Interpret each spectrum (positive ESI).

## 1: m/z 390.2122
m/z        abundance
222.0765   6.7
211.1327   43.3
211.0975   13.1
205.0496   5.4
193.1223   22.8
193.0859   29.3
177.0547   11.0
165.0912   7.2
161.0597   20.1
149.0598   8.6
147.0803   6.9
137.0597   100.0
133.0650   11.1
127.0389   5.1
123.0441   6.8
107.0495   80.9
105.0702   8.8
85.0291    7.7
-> Main product ions: 211.1327 C12H19O3+, 193.0859 C11H13O3+, 137.0597 C8H9O2+, 107.0495 C7H7O+. Ion C18H32NO8+, likely [M+NH4]+ of C18H28O8; structure open. Energy setting: 27.5.

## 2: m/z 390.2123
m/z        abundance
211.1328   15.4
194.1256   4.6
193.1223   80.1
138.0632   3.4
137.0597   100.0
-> Fragments: 211.1328 C12H19O3+, 193.1223 C12H17O2+, 137.0597 C8H9O2+. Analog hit: Dihydroconiferin | COc1cc(CCCO)ccc1OC1OC(CO)C(O)C(O)C1O | [M+NH4]+ | delta +28.0313 | +C2H4. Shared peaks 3, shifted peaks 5. Likely C18H28O8, observed as [M+NH4]+. The link is tentative. Energy setting: 27.5.

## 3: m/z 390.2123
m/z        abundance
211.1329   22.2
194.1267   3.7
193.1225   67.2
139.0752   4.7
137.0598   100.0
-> Fragment formulas: 211.1329 C12H19O3+, 193.1225 C12H17O2+, 137.0598 C8H9O2+. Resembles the [M+NH4]+ spectrum of Dihydroconiferin (COc1cc(CCCO)ccc1OC1OC(CO)C(O)C(O)C1O, m/z 362.1809); the precursor differs by +C2H4. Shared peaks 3, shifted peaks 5. That gives C18H28O8 ([M+NH4]+). The link is tentative. Energy setting: 27.5.

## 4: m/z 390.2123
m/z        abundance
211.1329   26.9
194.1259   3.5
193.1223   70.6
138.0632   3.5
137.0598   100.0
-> Assigned ions: 193.1223 C12H17O2+, 137.0598 C8H9O2+. Ion C18H32NO8+, likely [M+NH4]+ of C18H28O8; structure open. Energy setting: 27.5.

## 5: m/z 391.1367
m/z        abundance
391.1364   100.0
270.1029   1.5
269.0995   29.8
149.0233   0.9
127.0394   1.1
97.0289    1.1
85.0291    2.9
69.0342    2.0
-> Peaks explained: 269.0995 C11H18NaO6+, 85.0291 C4H5O2+, 69.0342 C4H5O+. Ion C18H24NaO8+, likely [M+Na]+ of C18H24O8; structure open. Energy setting: 27.5.

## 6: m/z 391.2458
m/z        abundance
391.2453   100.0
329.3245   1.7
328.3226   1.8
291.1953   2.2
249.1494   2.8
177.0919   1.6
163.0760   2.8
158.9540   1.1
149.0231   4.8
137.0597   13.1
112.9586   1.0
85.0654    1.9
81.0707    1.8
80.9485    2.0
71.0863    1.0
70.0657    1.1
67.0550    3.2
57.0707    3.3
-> No confident match or formula. Energy setting: 27.5.

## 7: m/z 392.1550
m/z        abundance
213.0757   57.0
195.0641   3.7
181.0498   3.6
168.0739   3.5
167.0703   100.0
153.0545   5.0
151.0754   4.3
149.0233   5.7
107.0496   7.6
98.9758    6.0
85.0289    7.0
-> Assigned ions: 213.0757 C10H13O5+, 167.0703 C9H11O3+, 153.0545 C8H9O3+, 149.0233 C8H5O3+, 107.0496 C7H7O+, 85.0289 C4H5O2+. Ion C16H26NO10+, likely [M+NH4]+ of C16H22O10; structure open. Class: Organooxygen compounds. Energy setting: 27.5.

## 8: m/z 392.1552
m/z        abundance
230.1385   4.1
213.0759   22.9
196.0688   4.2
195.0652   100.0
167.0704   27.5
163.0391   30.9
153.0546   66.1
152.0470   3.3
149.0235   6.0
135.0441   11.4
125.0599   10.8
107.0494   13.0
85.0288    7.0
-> Main product ions: 213.0759 C10H13O5+, 195.0652 C10H11O4+, 167.0704 C9H11O3+, 153.0546 C8H9O3+. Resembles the [M+NH4]+ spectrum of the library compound (COc1c(CCC(=O)O)cccc1OC1OC(CO)C(O)C(O)C1O, m/z 376.1602); the precursor differs by +O. 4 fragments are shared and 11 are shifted. That gives C16H22O10 ([M+NH4]+). Most simply an extra oxygen (hydroxylated or oxidized form), position undetermined. The link is tentative. Energy setting: 27.5.

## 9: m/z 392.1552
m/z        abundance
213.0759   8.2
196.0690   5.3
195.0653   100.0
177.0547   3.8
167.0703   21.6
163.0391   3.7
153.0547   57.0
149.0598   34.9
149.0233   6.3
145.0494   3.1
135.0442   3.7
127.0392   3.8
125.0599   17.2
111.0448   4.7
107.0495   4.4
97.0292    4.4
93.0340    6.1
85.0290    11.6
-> Fragment formulas: 195.0653 C10H11O4+, 153.0547 C8H9O3+, 149.0598 C9H9O2+. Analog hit: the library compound | COc1c(CCC(=O)O)cccc1OC1OC(CO)C(O)C(O)C1O | [M+NH4]+ | delta +15.9949 | +O. 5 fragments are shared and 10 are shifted. Likely C16H22O10, observed as [M+NH4]+. Reads as an extra oxygen (hydroxylated or oxidized form). Treat the relationship as a lead only. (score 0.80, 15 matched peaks). Energy setting: 27.5.

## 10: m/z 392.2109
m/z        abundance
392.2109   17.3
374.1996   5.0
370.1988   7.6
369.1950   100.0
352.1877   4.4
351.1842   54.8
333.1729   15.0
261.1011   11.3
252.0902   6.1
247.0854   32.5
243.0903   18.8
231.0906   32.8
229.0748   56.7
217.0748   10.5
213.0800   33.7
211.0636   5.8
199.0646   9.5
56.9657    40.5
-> No annotation. Energy setting: 27.5.

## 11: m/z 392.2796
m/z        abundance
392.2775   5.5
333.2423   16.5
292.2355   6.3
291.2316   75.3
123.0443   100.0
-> Fragments: 333.2423 C21H33O3+, 291.2316 C19H31O2+, 123.0443 C7H7O2+. Ion formula probably C23H38NO4+. Energy setting: 27.5.

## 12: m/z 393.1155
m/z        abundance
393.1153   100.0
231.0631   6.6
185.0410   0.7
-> The ion is C17H22NaO9+. Energy setting: 27.5.

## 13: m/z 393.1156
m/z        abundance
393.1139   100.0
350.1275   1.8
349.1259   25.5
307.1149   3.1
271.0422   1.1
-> Assigned ions: 349.1259 C16H22NaO7+, 307.1149 C14H20NaO6+, 271.0422 C9H12NaO8+. Ion C17H22NaO9+, likely [M+Na]+ of C17H22O9; structure open. Class: Organooxygen compounds. Energy setting: 27.5.

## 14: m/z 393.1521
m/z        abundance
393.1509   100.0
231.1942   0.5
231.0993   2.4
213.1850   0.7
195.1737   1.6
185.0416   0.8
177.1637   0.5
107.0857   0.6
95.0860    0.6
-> Ion C18H26NaO8+, likely [M+Na]+ of C18H26O8; structure open. Energy setting: 27.5.

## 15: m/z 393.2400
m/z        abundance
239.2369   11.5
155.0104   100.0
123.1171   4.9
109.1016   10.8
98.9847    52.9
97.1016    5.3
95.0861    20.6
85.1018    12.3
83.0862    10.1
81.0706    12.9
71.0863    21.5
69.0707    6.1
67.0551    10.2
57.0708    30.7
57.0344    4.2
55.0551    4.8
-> Fragments: 155.0104 C3H8O5P+, 98.9847 H4O4P+, 71.0863 C5H11+, 57.0708 C4H9+. The ion is C19H38O6P+. Class: Glycerophospholipids. Energy setting: 27.5.
Candidates for C19H37O6P [M+H]+, with the chance of each: CPA(16:0/0:0), CCCCCCCCCCCCCCCC(=O)OCC1COP(=O)(O)O1, p=30%; not listed, p=70%

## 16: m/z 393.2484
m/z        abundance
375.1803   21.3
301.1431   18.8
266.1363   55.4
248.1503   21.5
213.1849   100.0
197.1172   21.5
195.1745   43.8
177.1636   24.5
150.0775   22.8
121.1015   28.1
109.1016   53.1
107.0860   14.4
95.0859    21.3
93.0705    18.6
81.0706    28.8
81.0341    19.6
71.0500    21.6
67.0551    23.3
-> Peaks explained: 213.1849 C13H25O2+, 195.1745 C13H23O+, 177.1636 C13H21+, 121.1015 C9H13+, 109.1016 C8H13+, 81.0706 C6H9+. Ion C19H37O8+, likely [M+H]+ of C19H36O8; structure open. Energy setting: 27.5.

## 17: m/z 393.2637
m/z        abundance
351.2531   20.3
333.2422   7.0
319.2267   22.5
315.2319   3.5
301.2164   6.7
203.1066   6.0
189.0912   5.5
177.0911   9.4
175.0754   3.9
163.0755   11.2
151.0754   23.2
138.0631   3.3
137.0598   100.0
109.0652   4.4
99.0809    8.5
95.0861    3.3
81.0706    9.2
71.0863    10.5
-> The ion is C23H37O5+. Energy setting: 27.5.

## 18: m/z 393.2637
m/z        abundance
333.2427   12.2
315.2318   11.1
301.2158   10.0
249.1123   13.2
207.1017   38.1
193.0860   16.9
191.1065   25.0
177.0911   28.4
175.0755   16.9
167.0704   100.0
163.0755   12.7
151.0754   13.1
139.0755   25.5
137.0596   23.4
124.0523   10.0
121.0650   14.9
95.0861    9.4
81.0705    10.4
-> Assigned ions: 207.1017 C12H15O3+, 167.0704 C9H11O3+. The ion is C23H37O5+. Energy setting: 27.5.

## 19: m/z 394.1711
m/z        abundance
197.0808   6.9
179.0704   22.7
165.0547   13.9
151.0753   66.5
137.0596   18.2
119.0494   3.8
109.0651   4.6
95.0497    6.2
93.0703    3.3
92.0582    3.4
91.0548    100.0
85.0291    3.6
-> Fragments: 197.0808 C10H13O4+, 179.0704 C10H11O3+, 165.0547 C9H9O3+, 151.0753 C9H11O2+, 137.0596 C8H9O2+, 91.0548 C7H7+. Level 3: related to the [M+NH4]+ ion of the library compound, COc1c(CCC(=O)O)cccc1OC1OC(CO)C(O)C(O)C1O, with +H2O (+18.0106 Da). 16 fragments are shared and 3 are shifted. That gives C16H28NO10+. The formula is firmer than the structure. Energy setting: 27.5.

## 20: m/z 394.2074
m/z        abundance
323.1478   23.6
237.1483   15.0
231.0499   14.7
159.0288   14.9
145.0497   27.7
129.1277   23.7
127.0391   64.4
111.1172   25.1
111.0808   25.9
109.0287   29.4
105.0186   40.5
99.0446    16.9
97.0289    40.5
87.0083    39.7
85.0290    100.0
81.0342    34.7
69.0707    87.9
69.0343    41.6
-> Main product ions: 127.0391 C6H7O3+, 85.0290 C4H5O2+, 69.0707 C5H9+. Ion C17H32NO9+, likely [M+NH4]+ of C17H28O9; structure open. Energy setting: 27.5.
Candidates for C17H28O9 [M+NH4]+, with the chance of each: C=CCCCCCCOC1OC(COC(=O)CC(=O)O)C(O)C(O)C1O (in silico), p=14%; not listed, p=86%

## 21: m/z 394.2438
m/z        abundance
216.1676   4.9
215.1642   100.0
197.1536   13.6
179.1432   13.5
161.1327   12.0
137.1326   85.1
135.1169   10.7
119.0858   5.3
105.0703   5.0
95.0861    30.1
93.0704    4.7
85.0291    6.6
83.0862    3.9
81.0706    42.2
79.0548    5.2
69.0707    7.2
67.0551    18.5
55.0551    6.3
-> Fragments: 215.1642 C12H23O3+, 197.1536 C12H21O2+, 137.1326 C10H17+, 95.0861 C7H11+, 81.0706 C6H9+, 67.0551 C5H7+. Ion C18H36NO8+, likely [M+NH4]+ of C18H32O8; structure open. Energy setting: 27.5.

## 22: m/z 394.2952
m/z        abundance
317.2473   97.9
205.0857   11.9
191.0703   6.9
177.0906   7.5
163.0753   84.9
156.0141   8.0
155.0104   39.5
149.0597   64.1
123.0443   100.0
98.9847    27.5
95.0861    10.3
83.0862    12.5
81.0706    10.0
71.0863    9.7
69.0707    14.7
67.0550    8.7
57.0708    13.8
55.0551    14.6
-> Assigned ions: 317.2473 C21H33O2+, 163.0753 C10H11O2+, 123.0443 C7H7O2+. Ion C23H40NO4+, likely [M+NH4]+ of C23H36O4; structure open. Energy setting: 27.5.

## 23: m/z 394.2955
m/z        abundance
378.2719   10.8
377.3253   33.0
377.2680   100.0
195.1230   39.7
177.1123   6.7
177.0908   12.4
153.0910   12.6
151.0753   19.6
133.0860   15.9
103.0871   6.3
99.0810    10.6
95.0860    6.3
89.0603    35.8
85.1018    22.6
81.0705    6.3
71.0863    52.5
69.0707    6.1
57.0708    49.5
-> Peaks explained: 377.2680 C23H37O4+, 71.0863 C5H11+, 57.0708 C4H9+. Ion C23H40NO4+, likely [M+NH4]+ of C23H36O4; structure open. Energy setting: 27.5.
Candidates for C23H39NO4 [M+H]+, with the chance of each: 2,2-dimethyl-N-(2,4,6-trimethoxyphenyl)dodecanamide, CCCCCCCCCCC(C)(C)C(=O)Nc1c(OC)cc(OC)cc1OC, p=12%; not listed, p=88%

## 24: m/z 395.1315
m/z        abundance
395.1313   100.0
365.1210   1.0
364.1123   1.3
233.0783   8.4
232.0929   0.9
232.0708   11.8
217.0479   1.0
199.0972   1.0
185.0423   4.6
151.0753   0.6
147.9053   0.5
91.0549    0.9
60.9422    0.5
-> The precursor loses C6H10O5 (an anhydrohexose) to 233.0783. Syringin, C17H24O9, [M+Na]+, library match (level 2). SMILES COc1cc(C=CCO)cc(OC)c1OC1OC(CO)C(O)C(O)C1O A positional isomer or stereoisomer could give the same spectrum. Belongs to Organic oxygen compounds > Organooxygen compounds. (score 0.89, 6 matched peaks). Energy setting: 27.5.

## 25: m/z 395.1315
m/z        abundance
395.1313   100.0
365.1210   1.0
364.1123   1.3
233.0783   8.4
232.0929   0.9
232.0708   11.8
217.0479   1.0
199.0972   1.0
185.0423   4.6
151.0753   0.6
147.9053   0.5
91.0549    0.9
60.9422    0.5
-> Losses: CH2O (formaldehyde) to 365.1210, C6H10O5 (an anhydrohexose) to 233.0783. Neutral formula C17H24O9 ([M+Na]+); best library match Syringin, SMILES COc1cc(C=CCO)cc(OC)c1OC1OC(CO)C(O)C(O)C1O. Stereochemistry is not determined. (Organic oxygen compounds > Organooxygen compounds). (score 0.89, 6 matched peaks). Energy setting: 27.5.

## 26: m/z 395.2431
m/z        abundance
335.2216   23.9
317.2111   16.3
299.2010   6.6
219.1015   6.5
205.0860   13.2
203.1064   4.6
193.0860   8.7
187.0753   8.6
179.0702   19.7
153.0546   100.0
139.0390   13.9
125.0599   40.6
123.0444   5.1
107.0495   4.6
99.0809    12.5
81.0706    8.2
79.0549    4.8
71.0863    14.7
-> Assigned ions: 335.2216 C20H31O4+, 317.2111 C20H29O3+, 179.0702 C10H11O3+, 153.0546 C8H9O3+, 125.0599 C7H9O2+, 71.0863 C5H11+. The ion is C22H35O6+. Energy setting: 27.5.

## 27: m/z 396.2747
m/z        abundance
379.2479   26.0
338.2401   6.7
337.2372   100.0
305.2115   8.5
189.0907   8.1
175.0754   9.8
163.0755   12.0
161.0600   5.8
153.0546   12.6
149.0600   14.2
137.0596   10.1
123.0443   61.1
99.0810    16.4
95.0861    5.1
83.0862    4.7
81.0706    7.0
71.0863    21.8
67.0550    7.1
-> Assigned ions: 379.2479 C22H35O5+, 337.2372 C20H33O4+, 149.0600 C9H9O2+, 123.0443 C7H7O2+, 99.0810 C6H11O+, 71.0863 C5H11+. Ion C22H38NO5+, likely [M+NH4]+ of C22H34O5; structure open. Energy setting: 27.5.

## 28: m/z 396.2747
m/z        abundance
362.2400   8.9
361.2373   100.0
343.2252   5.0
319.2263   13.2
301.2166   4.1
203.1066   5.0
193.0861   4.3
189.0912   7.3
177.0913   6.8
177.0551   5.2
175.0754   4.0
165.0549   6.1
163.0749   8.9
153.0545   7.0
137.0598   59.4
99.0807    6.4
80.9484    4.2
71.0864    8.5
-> Peaks explained: 361.2373 C22H33O4+, 319.2263 C20H31O3+, 137.0598 C8H9O2+. Ion C22H38NO5+, likely [M+NH4]+ of C22H34O5; structure open. Energy setting: 27.5.

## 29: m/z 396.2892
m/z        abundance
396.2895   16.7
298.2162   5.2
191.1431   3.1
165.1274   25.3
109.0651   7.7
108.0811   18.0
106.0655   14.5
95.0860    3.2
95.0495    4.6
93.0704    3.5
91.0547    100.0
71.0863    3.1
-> Assigned ions: 165.1274 C11H17O+, 108.0811 C7H10N+, 106.0655 C7H8N+, 91.0547 C7H7+. The ion is C26H38NO2+. Energy setting: 27.5.

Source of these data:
Source given for the study: Ardisia japonica
Acquired on: Q Exactive
Data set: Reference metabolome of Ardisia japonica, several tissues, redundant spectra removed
